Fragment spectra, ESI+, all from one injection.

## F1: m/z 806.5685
184.073:100[C5H15NO4P+] 86.096:22[C5H12N+] 125.000:13[C2H6O4P+] 71.073:1 98.984:1
phosphatidylcholine; PC 38:6; C46H80NO8P; [M+H]+. Elutes at 12.3 min.

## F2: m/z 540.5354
540.535:100[precursor] 256.263:54[C16H34NO+] 311.294:48[C20H39O2+] 283.263:26[C18H35O2+] 88.076:23[C4H10NO+] 284.295:22[C18H38NO+] 102.091:17[C5H12NO+] 70.065:10[C4H8N+] 95.086:5[C7H11+] 71.086:4[C5H11+]
The ion is C34H70NO3+. Elutes at 11.6 min.

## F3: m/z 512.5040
512.504:100[precursor] 283.263:70[C18H35O2+] 256.264:63[C16H34NO+] 102.091:20[C5H12NO+] 88.076:19[C4H10NO+] 71.086:8[C5H11+] 70.065:8[C4H8N+] 228.234:7 311.296:6 496.094:5
The ion is C32H66NO3+. Elutes at 12.5 min.

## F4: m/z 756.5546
184.073:100[C5H15NO4P+] 86.096:21[C5H12N+] 125.000:12[C2H6O4P+] 124.982:2 140.032:2
phosphatidylcholine; PC 34:3; C42H78NO8P; [M+H]+. Only the total of carbons and double bonds is known. Elutes at 12.4 min.

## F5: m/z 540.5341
540.535:100[precursor] 256.263:55[C16H34NO+] 311.295:41[C20H39O2+] 283.263:18[C18H35O2+] 284.294:18 88.076:14[C4H10NO+] 102.091:10[C5H12NO+] 70.065:8[C4H8N+] 71.086:4[C5H11+] 274.276:4
The ion is C34H70NO3+. Elutes at 11.7 min.

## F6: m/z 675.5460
184.073:100[C5H15NO4P+] 86.097:21[C5H12N+] 125.000:13[C2H6O4P+] 644.686:3 126.048:3 378.916:3 449.970:2 349.020:2 250.992:2 394.996:2
sphingomyelin; SM 32:1;O2; C37H75N2O6P; [M+H]+. Only the total of carbons and double bonds is known. Elutes at 11.9 min.

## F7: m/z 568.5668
568.567:100[precursor] 284.294:50[C18H38NO+] 311.295:33[C20H39O2+] 312.326:23[C20H42NO+] 283.263:17[C18H35O2+] 88.076:13 102.091:12 70.066:7 95.086:5[C7H11+] 174.161:4
The ion is C36H74NO3+. Class: Fatty Acyls. Elutes at 12.5 min.

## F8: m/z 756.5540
184.073:100[C5H15NO4P+] 86.097:21[C5H12N+] 125.000:12[C2H6O4P+] 104.107:2 239.221:2 368.977:1 167.980:1 91.872:1
PC 34:3, C42H78NO8P, [M+H]+; phosphatidylcholine by its class-specific fragments. Elutes at 11.7 min.

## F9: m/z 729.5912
184.073:100[C5H15NO4P+] 86.097:18[C5H12N+] 125.000:11[C2H6O4P+] 600.497:3 81.070:3 520.400:1 481.471:1 71.073:1
Fragments are those of a sphingomyelin. Mass fits SM 36:2;O2, C41H81N2O6P, as [M+H]+. Only the total of carbons and double bonds is known. Elutes at 11.5 min.

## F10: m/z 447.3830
167.070:100[C9H11O3+] 187.036:20 95.086:19[C7H11+] 177.091:18[C11H13O2+] 165.091:16[C10H13O2+] 109.101:16[C8H13+] 83.086:16[C6H11+] 191.106:16[C12H15O2+] 429.373:15[C29H49O2+ (loss of H2O)] 151.075:15[C9H11O2+]
The ion is C29H51O3+. Elutes at 11.5 min.

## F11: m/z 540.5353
540.535:100[precursor] 256.263:48[C16H34NO+] 311.294:40[C20H39O2+] 283.263:24[C18H35O2+] 284.294:20[C18H38NO+] 88.076:19[C4H10NO+] 102.091:13[C5H12NO+] 70.065:9[C4H8N+] 71.086:7[C5H11+] 83.085:4[C6H11+]
The ion is C34H70NO3+. Elutes at 12.1 min.

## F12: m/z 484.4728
484.473:100[precursor] 283.263:60[C18H35O2+] 228.232:51[C14H30NO+] 88.076:20[C4H10NO+] 102.091:17[C5H12NO+] 255.231:15[C16H31O2+] 256.264:12[C16H34NO+] 70.065:7[C4H8N+] 85.028:5[C4H5O2+] 200.201:5[C12H26NO+]
Best ion formula, uncertain: C30H62NO3+. Elutes at 12.0 min.

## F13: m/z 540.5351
540.535:100[precursor] 256.263:48[C16H34NO+] 311.295:45[C20H39O2+] 283.264:26[C18H35O2+] 284.294:24[C18H38NO+] 88.076:18[C4H10NO+] 102.091:17[C5H12NO+] 70.065:7[C4H8N+] 85.101:5[C6H13+] 71.086:5[C5H11+]
The ion is C34H70NO3+. Elutes at 11.9 min.

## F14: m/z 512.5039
512.504:100[precursor] 256.264:66[C16H34NO+] 283.263:62[C18H35O2+] 88.076:13[C4H10NO+] 102.091:11[C5H12NO+] 71.086:10[C5H11+] 70.066:7[C4H8N+] 256.239:6 210.940:4 274.275:4[C16H36NO2+]
The ion is C32H66NO3+. Elutes at 12.0 min.

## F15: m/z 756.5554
184.073:100[C5H15NO4P+] 86.097:22[C5H12N+] 125.000:12[C2H6O4P+] 756.557:4[precursor] 319.876:2 71.073:1 120.838:1 238.174:1 266.154:1 189.031:1
Lipid: PC 34:3 (C42H78NO8P, [M+H]+). Elutes at 11.8 min.

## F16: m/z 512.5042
512.504:100[precursor] 256.263:69[C16H34NO+] 283.264:65[C18H35O2+] 88.076:17[C4H10NO+] 102.091:14[C5H12NO+] 311.293:7 228.233:5[C14H30NO+] 70.065:5[C4H8N+] 85.101:5[C6H13+] 337.226:4
The ion is C32H66NO3+. Elutes at 11.8 min.

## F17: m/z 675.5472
184.073:100[C5H15NO4P+] 86.097:20[C5H12N+] 125.000:12[C2H6O4P+] 338.342:9[C22H44NO+] 83.086:2 95.085:2 97.101:2 81.070:2 107.085:2 309.297:2
[M+H]+ of SM 32:1;O2, C37H75N2O6P (rule-based lipid annotation). Sum composition; the individual chains are not resolved. Elutes at 11.7 min.

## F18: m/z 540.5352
540.535:100[precursor] 256.264:48[C16H34NO+] 311.294:37[C20H39O2+] 284.294:19[C18H38NO+] 283.262:17[C18H35O2+] 88.076:17[C4H10NO+] 102.091:15[C5H12NO+] 70.066:10[C4H8N+] 71.086:8[C5H11+] 256.239:5
The ion is C34H70NO3+. Elutes at 12.4 min.

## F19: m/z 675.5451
184.073:100[C5H15NO4P+] 86.097:17[C5H12N+] 125.000:13[C2H6O4P+] 104.107:2 98.984:2
SM 32:1;O2, C37H75N2O6P, [M+H]+; sphingomyelin by its class-specific fragments. Elutes at 11.6 min.

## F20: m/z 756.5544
184.073:100[C5H15NO4P+] 86.097:22[C5H12N+] 125.000:14[C2H6O4P+] 756.554:2[precursor] 71.074:2 551.969:2 486.351:2 106.859:2 213.173:2 108.855:1
Fragments are those of a phosphatidylcholine. Mass fits PC 34:3, C42H78NO8P, as [M+H]+. Only the total of carbons and double bonds is known. Elutes at 12.1 min.

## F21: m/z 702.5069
184.073:100[C5H15NO4P+] 573.486:20[C37H65O4+] 86.096:19[C5H12N+] 125.000:15[C2H6O4P+] 185.077:11 95.086:4[C7H11+] 81.070:4 79.054:4 93.070:4 104.107:2
phosphatidylcholine; PC 30:2; C38H72NO8P; [M+H]+. Sum composition; the individual chains are not resolved. Elutes at 11.8 min.

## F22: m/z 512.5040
512.503:100[precursor] 283.263:61[C18H35O2+] 256.263:56[C16H34NO+] 88.076:14[C4H10NO+] 102.091:12[C5H12NO+] 70.065:7[C4H8N+] 85.101:6[C6H13+] 142.938:5 274.274:5[C16H36NO2+] 208.133:4
The ion is C32H66NO3+. Elutes at 11.5 min.

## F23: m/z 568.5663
568.566:100[precursor] 284.294:39[C18H38NO+] 311.294:35[C20H39O2+] 312.326:21[C20H42NO+] 283.263:20[C18H35O2+] 88.076:16 102.092:9 70.065:9 353.153:5 119.086:5[C9H11+]
The ion is C36H74NO3+. Class: Fatty Acyls. Elutes at 12.3 min.

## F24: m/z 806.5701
184.073:100[C5H15NO4P+] 86.097:20[C5H12N+] 125.000:14[C2H6O4P+] 71.073:2 104.107:2 768.489:1 545.962:1 107.963:1 119.946:1
Lipid: PC 38:6 (C46H80NO8P, [M+H]+). Elutes at 12.2 min.

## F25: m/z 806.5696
184.073:100[C5H15NO4P+] 86.096:21[C5H12N+] 125.000:12[C2H6O4P+] 71.073:2 98.984:1 806.561:1[precursor]
Level 3: PC 38:6 | C46H80NO8P | [M+H]+. Sum composition; the individual chains are not resolved. Elutes at 12.6 min.

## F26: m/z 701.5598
184.073:100[C5H15NO4P+] 86.097:18[C5H12N+] 125.000:13[C2H6O4P+] 104.107:2 71.073:1
sphingomyelin; SM 34:2;O2; C39H77N2O6P; [M+H]+. Elutes at 12.1 min.

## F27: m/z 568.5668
568.566:100[precursor] 284.295:44[C18H38NO+] 311.294:37[C20H39O2+] 312.326:21[C20H42NO+] 283.264:19[C18H35O2+] 88.076:15[C4H10NO+] 102.091:13[C5H12NO+] 145.101:12[C11H13+] 119.086:12[C9H11+] 95.049:11[C6H7O+]
Best ion formula, uncertain: C36H74NO3+. Elutes at 11.8 min.

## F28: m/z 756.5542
184.073:100[C5H15NO4P+] 86.097:22[C5H12N+] 125.000:12[C2H6O4P+] 339.908:2 631.690:1 584.966:1 471.506:1 553.350:1 190.951:1 276.727:1
Lipid: PC 34:3 (C42H78NO8P, [M+H]+). Sum composition; the individual chains are not resolved. Elutes at 11.9 min.

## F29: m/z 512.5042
512.503:100[precursor] 256.263:61[C16H34NO+] 283.263:49[C18H35O2+] 88.076:17[C4H10NO+] 102.091:11[C5H12NO+] 228.233:6[C14H30NO+] 274.272:6 70.066:5[C4H8N+] 81.070:5[C6H9+] 71.086:5[C5H11+]
The ion is C32H66NO3+. Elutes at 12.2 min.

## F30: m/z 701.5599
184.073:100[C5H15NO4P+] 86.097:19[C5H12N+] 125.000:11[C2H6O4P+] 104.107:2 98.984:1
sphingomyelin; SM 34:2;O2; C39H77N2O6P; [M+H]+. Elutes at 11.8 min.

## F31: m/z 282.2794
282.279:100[precursor] 83.086:59[C6H11+] 97.101:50[C7H13+] 81.070:35[C6H9+] 95.086:35[C7H11+] 247.242:34[C18H31+ (loss of H2O + NH3)] 265.252:32[C18H33O+ (loss of NH3)] 135.116:26[C10H15+] 111.117:26[C8H15+] 97.065:23[C6H9O+]
Lipid FA 18:1 amide (C18H35NO, [M+H]+), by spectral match. Double-bond position and branching are not determined. Class: fatty acid amide. Elutes at 11.8 min.

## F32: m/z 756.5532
184.073:100[C5H15NO4P+] 86.097:21[C5H12N+] 125.000:11[C2H6O4P+] 71.073:2 442.459:2 509.396:2 396.893:2
Fragments are those of a phosphatidylcholine. Mass fits PC 34:3, C42H78NO8P, as [M+H]+. Sum composition; the individual chains are not resolved. Elutes at 12.3 min.

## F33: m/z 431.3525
151.075:100[C9H11O2+] 431.352:75[precursor] 191.106:73[C12H15O2+] 81.070:43[C6H9+] 95.085:38[C7H11+] 109.101:23[C8H13+] 90.977:18 83.086:17[C6H11+] 189.091:16[C12H13O2+] 135.080:16[C9H11O+]
The ion is C28H47O3+. Class: Prenol lipids. Elutes at 11.8 min.

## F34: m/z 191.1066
191.107:100[precursor] 135.080:39[C9H11O+ (loss of C3H4O)] 173.096:18[C12H13O+ (loss of H2O)] 163.112:15[C11H15O+ (loss of CO)] 145.101:10[C11H13+ (loss of CH2O2)] 176.083:10[C11H12O2+•] 121.065:6[C8H9O+ (loss of C4H6O)] 158.073:4[C11H10O+•] 105.070:4[C8H9+ (loss of C4H6O2)] 126.972:4
The ion is C12H15O2+. Co-elutes with F33, which gives this ion as a fragment: possibly formed in the source. Elutes at 11.8 min.

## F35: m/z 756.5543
184.073:100[C5H15NO4P+] 86.097:23[C5H12N+] 125.000:11[C2H6O4P+] 82.917:2 391.469:2 347.121:2 94.867:2
[M+H]+ of PC 34:3, C42H78NO8P (rule-based lipid annotation). Elutes at 11.4 min.

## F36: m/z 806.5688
184.073:100[C5H15NO4P+] 86.096:21[C5H12N+] 125.000:13[C2H6O4P+] 678.367:3 345.865:3 131.103:3 143.964:3 133.107:2
Fragments are those of a phosphatidylcholine. Mass fits PC 38:6, C46H80NO8P, as [M+H]+. Sum composition; the individual chains are not resolved. Elutes at 12.1 min.

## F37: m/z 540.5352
540.535:100[precursor] 256.264:46[C16H34NO+] 311.294:41[C20H39O2+] 283.263:22[C18H35O2+] 284.294:22[C18H38NO+] 102.091:12[C5H12NO+] 88.076:11[C4H10NO+] 70.065:9[C4H8N+] 71.086:7[C5H11+] 256.290:6
The ion is C34H70NO3+. Elutes at 12.6 min.

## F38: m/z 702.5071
184.073:100[C5H15NO4P+] 86.096:22[C5H12N+] 573.487:15[C37H65O4+] 125.000:14[C2H6O4P+] 185.077:11 93.070:3 95.086:3 81.070:3 71.086:2 104.107:2
phosphatidylcholine; PC 30:2; C38H72NO8P; [M+H]+. Elutes at 12.0 min.

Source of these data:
The study covers: Homo sapiens, Solanum lycopersicum
MS platform: Q Exactive
Group: mixture percent fecal 1_fecal 2_tomato_serum: 0_25_0_75
Material: mixture of extracts
Method: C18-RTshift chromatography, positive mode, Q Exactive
Extract: 70/30 methanol/water, SPE
Project: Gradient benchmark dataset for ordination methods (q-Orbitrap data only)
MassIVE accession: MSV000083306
